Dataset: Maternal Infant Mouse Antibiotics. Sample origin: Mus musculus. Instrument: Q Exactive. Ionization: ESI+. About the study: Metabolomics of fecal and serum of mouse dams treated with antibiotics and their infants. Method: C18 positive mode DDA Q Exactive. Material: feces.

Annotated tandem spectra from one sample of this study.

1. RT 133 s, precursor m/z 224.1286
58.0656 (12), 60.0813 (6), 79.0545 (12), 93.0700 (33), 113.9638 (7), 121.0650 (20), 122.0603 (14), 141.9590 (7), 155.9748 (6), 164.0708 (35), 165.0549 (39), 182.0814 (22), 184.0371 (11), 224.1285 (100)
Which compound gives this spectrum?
Ion formula C12H18NO3+; adduct and structure open. Confidence 0.99.
Annotated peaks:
- 224.1285 = C12H18NO3+ (precursor)
- 182.0814 = C9H12NO3+ loss of C3H6
- 165.0549 = C9H9O3+ loss of C3H9N
- 164.0708 = C9H10NO2+ loss of C3H8O
- 122.0603 = C7H8NO+
- 121.0650 = C8H9O+
- 93.0700 = C7H9+
- 79.0545 = C6H7+
- 60.0813 = C3H10N+
- 58.0656 = C3H8N+

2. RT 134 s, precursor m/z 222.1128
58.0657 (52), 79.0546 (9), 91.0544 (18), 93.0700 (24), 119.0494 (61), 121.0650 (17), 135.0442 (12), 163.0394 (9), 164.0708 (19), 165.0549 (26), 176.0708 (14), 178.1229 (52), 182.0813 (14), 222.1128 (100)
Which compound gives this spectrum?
Ion formula C12H16NO3+; adduct and structure open. Confidence 1.00.
Annotated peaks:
- 222.1128 = C12H16NO3+ (precursor)
- 182.0813 = C9H12NO3+ loss of C3H4
- 178.1229 = C11H16NO+ loss of CO2
- 176.0708 = C10H10NO2+ loss of C2H6O
- 165.0549 = C9H9O3+ loss of C3H7N
- 164.0708 = C9H10NO2+ loss of C3H6O
- 163.0394 = C9H7O3+ loss of C3H9N
- 135.0442 = C8H7O2+ loss of C4H9NO
- 121.0650 = C8H9O+
- 119.0494 = C8H7O+
- 93.0700 = C7H9+
- 91.0544 = C7H7+
- 79.0546 = C6H7+
- 58.0657 = C3H8N+

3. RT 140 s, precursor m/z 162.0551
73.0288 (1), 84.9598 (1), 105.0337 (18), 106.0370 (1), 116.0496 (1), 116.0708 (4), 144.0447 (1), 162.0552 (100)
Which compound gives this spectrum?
Ion formula C9H8NO2+; adduct and structure open. Confidence 1.00.
Annotated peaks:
- 162.0552 = C9H8NO2+ (precursor)
- 144.0447 = C9H6NO+ loss of H2O
- 116.0496 = C8H6N+ loss of CH2O2
- 105.0337 = C7H5O+ loss of C2H3NO
